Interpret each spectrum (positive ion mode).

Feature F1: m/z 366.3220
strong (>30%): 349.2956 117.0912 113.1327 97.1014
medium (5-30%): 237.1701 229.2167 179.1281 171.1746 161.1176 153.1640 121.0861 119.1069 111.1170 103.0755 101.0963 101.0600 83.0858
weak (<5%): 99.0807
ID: C19H44NO5+; most likely C19H40O5 as [M+NH4]+. No structure assigned. Estimated probability 0.98. Elutes at 10.6 min.
Assigned peaks: m/z 83.0858 C6H11+; m/z 97.1014 C7H13+; m/z 99.0807 C6H11O+; m/z 101.0600 C5H9O2+; m/z 101.0963 C6H13O+; m/z 103.0755 C5H11O2+; m/z 111.1170 C8H15+; m/z 113.1327 C8H17+; m/z 117.0912 C6H13O2+; m/z 119.1069 C6H15O2+; m/z 121.0861 C5H13O3+; m/z 153.1640 C11H21+; m/z 161.1176 C8H17O3+; m/z 171.1746 C11H23O+ (C8H21NO4 lost); m/z 179.1281 C8H19O4+ (C11H25NO lost); m/z 237.1701 C11H25O5+ (C8H19N lost); m/z 349.2956 C19H41O5+ (NH3 lost)

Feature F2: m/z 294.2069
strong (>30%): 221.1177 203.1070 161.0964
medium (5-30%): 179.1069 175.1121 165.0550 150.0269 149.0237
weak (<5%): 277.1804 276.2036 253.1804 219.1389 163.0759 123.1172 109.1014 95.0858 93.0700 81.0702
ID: Composition C17H28NO3+; not identified further. Estimated probability 1.00. Elutes at 10.4 min.
Assigned peaks: m/z 149.0237 C8H5O3+ (C9H23N lost); m/z 161.0964 C11H13O+ (C6H15NO2 lost); m/z 165.0550 C9H9O3+ (C8H19N lost); m/z 175.1121 C12H15O+ (C5H13NO2 lost); m/z 179.1069 C11H15O2+ (C6H13NO lost); m/z 221.1177 C13H17O3+ (C4H11N lost)

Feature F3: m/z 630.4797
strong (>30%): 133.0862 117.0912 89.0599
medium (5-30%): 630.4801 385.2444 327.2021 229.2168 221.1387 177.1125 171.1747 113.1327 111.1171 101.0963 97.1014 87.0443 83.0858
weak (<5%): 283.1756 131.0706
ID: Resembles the [M+NH4]+ spectrum of Polidocanol (CCCCCCCCCCCCOCCOCCOCCOCCOCCOCCOCCOCCOCCO, m/z 600.4681); the precursor differs by +CH2O. Likely C31H64O11, observed as [M+NH4]+. The link is tentative. Elutes at 10.5 min.
Assigned peaks: m/z 83.0858 C6H11+; m/z 87.0443 C4H7O2+; m/z 89.0599 C4H9O2+; m/z 97.1014 C7H13+; m/z 101.0963 C6H13O+; m/z 111.1171 C8H15+; m/z 113.1327 C8H17+; m/z 117.0912 C6H13O2+; m/z 131.0706 C6H11O3+; m/z 133.0862 C6H13O3+; m/z 177.1125 C8H17O4+; m/z 221.1387 C10H21O5+; m/z 283.1756 C12H27O7+; m/z 327.2021 C14H31O8+; m/z 630.4801 C31H68NO11+ precursor

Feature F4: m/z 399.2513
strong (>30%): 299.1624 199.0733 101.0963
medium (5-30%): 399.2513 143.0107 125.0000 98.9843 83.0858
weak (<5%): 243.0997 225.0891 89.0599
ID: [M+H]+, C18H39O7P, CCCCOCCOP(=O)(OCCOCCCC)OCCOCCCC, Tri(butoxyethyl)phosphate [level 2]. Elutes at 10.4 min.
Assigned peaks: m/z 83.0858 C6H11+; m/z 98.9843 H4O4P+; m/z 101.0963 C6H13O+ (piece *CCOCCCC); m/z 125.0000 C2H6O4P+; m/z 143.0107 C2H8O5P+; m/z 199.0733 C6H16O5P+; m/z 225.0891 C8H18O5P+ (C10H22O2 lost); m/z 243.0997 C8H20O6P+ (C10H20O lost); m/z 299.1624 C12H28O6P+ (piece *OP(=O)(OCCOCCCC)OCCOCCCC); m/z 399.2513 C18H40O7P+ precursor

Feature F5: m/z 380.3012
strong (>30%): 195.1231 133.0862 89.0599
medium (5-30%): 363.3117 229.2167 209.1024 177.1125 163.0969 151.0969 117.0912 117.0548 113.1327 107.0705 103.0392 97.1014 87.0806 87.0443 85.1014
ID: C19H42NO6+; most likely C19H38O6 as [M+NH4]+. No structure assigned. Estimated probability 0.93. Elutes at 10.6 min.
Chance of each structure for C19H38O6 [M+NH4]+: 2-[2-[2-(2-undecoxyethoxy)ethoxy]ethoxy]acetic acid, CCCCCCCCCCCOCCOCCOCCOCC(=O)O 0.11; not listed 0.89
Assigned peaks: m/z 85.1014 C6H13+; m/z 87.0443 C4H7O2+; m/z 87.0806 C5H11O+; m/z 89.0599 C4H9O2+; m/z 97.1014 C7H13+; m/z 103.0392 C4H7O3+; m/z 107.0705 C4H11O3+; m/z 113.1327 C8H17+; m/z 117.0548 C5H9O3+; m/z 117.0912 C6H13O2+; m/z 133.0862 C6H13O3+; m/z 151.0969 C6H15O4+; m/z 163.0969 C7H15O4+; m/z 177.1125 C8H17O4+; m/z 195.1231 C8H19O5+ (C11H23NO lost); m/z 209.1024 C8H17O6+ (C11H25N lost); m/z 229.2167 C14H29O2+ (C5H13NO4 lost)

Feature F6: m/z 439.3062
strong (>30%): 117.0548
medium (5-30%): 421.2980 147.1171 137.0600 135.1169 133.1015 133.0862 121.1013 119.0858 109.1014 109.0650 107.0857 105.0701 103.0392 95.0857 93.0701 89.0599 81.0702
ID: Composition C25H43O6+; not identified further. Estimated probability 0.99. Elutes at 10.5 min.
Assigned peaks: m/z 81.0702 C6H9+; m/z 93.0701 C7H9+; m/z 95.0857 C7H11+; m/z 103.0392 C4H7O3+; m/z 105.0701 C8H9+; m/z 107.0857 C8H11+; m/z 109.0650 C7H9O+; m/z 109.1014 C8H13+; m/z 117.0548 C5H9O3+; m/z 119.0858 C9H11+; m/z 121.1013 C9H13+; m/z 133.1015 C10H13+; m/z 135.1169 C10H15+; m/z 137.0600 C8H9O2+; m/z 147.1171 C11H15+

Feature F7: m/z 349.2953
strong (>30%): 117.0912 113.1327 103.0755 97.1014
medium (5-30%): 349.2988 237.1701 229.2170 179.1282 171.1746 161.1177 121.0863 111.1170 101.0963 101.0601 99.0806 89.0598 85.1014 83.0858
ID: C19H41O5+; most likely C19H40O5 as [M+H]+. No structure assigned. Class: Organooxygen compounds. Estimated probability 0.97. Elutes at 10.6 min.
Chance of each structure for C19H40O5 [M+H]+: CCCCCCCCOCC(C)OCC(C)OCC(C)OCCO (in silico) 0.10; not listed 0.90
Assigned peaks: m/z 83.0858 C6H11+; m/z 85.1014 C6H13+; m/z 97.1014 C7H13+; m/z 99.0806 C6H11O+; m/z 101.0601 C5H9O2+; m/z 101.0963 C6H13O+; m/z 103.0755 C5H11O2+; m/z 111.1170 C8H15+; m/z 113.1327 C8H17+; m/z 117.0912 C6H13O2+; m/z 121.0863 C5H13O3+; m/z 161.1177 C8H17O3+ (C11H24O2 lost); m/z 171.1746 C11H23O+ (C8H18O4 lost); m/z 179.1282 C8H19O4+ (C11H22O lost); m/z 229.2170 C14H29O2+ (C5H12O3 lost); m/z 237.1701 C11H25O5+ (C8H16 lost); m/z 349.2988 C19H41O5+ precursor

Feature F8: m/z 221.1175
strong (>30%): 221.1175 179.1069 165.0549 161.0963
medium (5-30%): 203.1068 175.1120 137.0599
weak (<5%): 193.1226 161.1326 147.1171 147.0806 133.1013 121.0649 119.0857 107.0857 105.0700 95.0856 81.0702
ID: Composition C13H17O3+; not identified further. Estimated probability 1.00. Elutes at 10.4 min.
Assigned peaks: m/z 137.0599 C8H9O2+ (C5H8O lost); m/z 161.0963 C11H13O+ (C2H4O2 lost); m/z 165.0549 C9H9O3+ (C4H8 lost); m/z 175.1120 C12H15O+ (CH2O2 lost); m/z 179.1069 C11H15O2+ (C2H2O lost); m/z 203.1068 C13H15O2+ (H2O lost); m/z 221.1175 C13H17O3+ precursor

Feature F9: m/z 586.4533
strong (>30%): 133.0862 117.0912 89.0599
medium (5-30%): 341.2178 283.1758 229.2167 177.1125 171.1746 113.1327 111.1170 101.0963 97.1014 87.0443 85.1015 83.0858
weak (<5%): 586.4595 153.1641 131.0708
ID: C29H64NO10+; most likely C29H60O10 as [M+NH4]+. No structure assigned. Class: Organooxygen compounds. Estimated probability 0.99. Elutes at 10.5 min.
Chance of each structure for C29H60O10 [M+NH4]+: CCCCCCCCOCC(C)OCC(C)OCC(C)OCCOCCOCCOCCOCCOCCO (in silico) 0.21; not listed 0.79
Assigned peaks: m/z 83.0858 C6H11+; m/z 85.1015 C6H13+; m/z 87.0443 C4H7O2+; m/z 89.0599 C4H9O2+; m/z 97.1014 C7H13+; m/z 101.0963 C6H13O+; m/z 111.1170 C8H15+; m/z 113.1327 C8H17+; m/z 117.0912 C6H13O2+; m/z 133.0862 C6H13O3+; m/z 171.1746 C11H23O+; m/z 177.1125 C8H17O4+; m/z 229.2167 C14H29O2+; m/z 283.1758 C12H27O7+; m/z 341.2178 C15H33O8+; m/z 586.4595 C29H64NO10+ precursor

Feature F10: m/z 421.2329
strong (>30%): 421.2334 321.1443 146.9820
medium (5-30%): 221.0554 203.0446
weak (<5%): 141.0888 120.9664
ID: C18H39NaO7P+; most likely C18H39O7P as [M+Na]+. No structure assigned. Estimated probability 1.00. Elutes at 10.4 min.
Chance of each structure for C18H39O7P [M+Na]+: Tri(butoxyethyl)phosphate, CCCCOCCOP(=O)(OCCOCCCC)OCCOCCCC 0.17; not listed 0.83
Assigned peaks: m/z 141.0888 C6H14NaO2+; m/z 146.9820 C2H5NaO4P+; m/z 203.0446 C6H13NaO4P+; m/z 221.0554 C6H15NaO5P+; m/z 321.1443 C12H27NaO6P+ (C6H12O lost); m/z 421.2334 C18H39NaO7P+ precursor

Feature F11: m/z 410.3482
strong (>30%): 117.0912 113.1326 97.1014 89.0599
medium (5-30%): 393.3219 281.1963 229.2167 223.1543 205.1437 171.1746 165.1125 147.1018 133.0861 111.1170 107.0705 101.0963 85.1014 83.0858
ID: C21H48NO6+; most likely C21H44O6 as [M+NH4]+. No structure assigned. Estimated probability 0.99. Elutes at 10.6 min.
Chance of each structure for C21H44O6 [M+NH4]+: CCCCCCCCOCC(C)OCC(C)OCC(C)OCCOCCO (in silico) 0.10; not listed 0.90
Assigned peaks: m/z 83.0858 C6H11+; m/z 85.1014 C6H13+; m/z 97.1014 C7H13+; m/z 101.0963 C6H13O+; m/z 107.0705 C4H11O3+; m/z 111.1170 C8H15+; m/z 113.1326 C8H17+; m/z 117.0912 C6H13O2+; m/z 147.1018 C7H15O3+; m/z 165.1125 C7H17O4+; m/z 171.1746 C11H23O+; m/z 205.1437 C10H21O4+; m/z 223.1543 C10H23O5+ (C11H25NO lost); m/z 281.1963 C13H29O6+ (C8H19N lost); m/z 393.3219 C21H45O6+ (NH3 lost)

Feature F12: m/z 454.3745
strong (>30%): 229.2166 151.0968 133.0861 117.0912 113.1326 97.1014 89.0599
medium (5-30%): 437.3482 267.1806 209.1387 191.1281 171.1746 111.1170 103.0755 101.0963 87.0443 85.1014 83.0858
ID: C23H52NO7+; most likely C23H48O7 as [M+NH4]+. No structure assigned. Estimated probability 0.99. Elutes at 10.5 min.
Chance of each structure for C23H48O7 [M+NH4]+: CCCCCCCCOCC(C)OCC(C)OCC(C)OCCOCCOCCO (in silico) 0.19; not listed 0.81
Assigned peaks: m/z 83.0858 C6H11+; m/z 85.1014 C6H13+; m/z 87.0443 C4H7O2+; m/z 89.0599 C4H9O2+; m/z 97.1014 C7H13+; m/z 101.0963 C6H13O+; m/z 103.0755 C5H11O2+; m/z 111.1170 C8H15+; m/z 113.1326 C8H17+; m/z 117.0912 C6H13O2+; m/z 133.0861 C6H13O3+; m/z 151.0968 C6H15O4+; m/z 171.1746 C11H23O+; m/z 191.1281 C9H19O4+; m/z 209.1387 C9H21O5+; m/z 229.2166 C14H29O2+; m/z 267.1806 C12H27O6+ (C11H25NO lost); m/z 437.3482 C23H49O7+ (NH3 lost)

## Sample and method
Source given for the study: environmental samples
Mass spectrometer: Q Exactive
Preparation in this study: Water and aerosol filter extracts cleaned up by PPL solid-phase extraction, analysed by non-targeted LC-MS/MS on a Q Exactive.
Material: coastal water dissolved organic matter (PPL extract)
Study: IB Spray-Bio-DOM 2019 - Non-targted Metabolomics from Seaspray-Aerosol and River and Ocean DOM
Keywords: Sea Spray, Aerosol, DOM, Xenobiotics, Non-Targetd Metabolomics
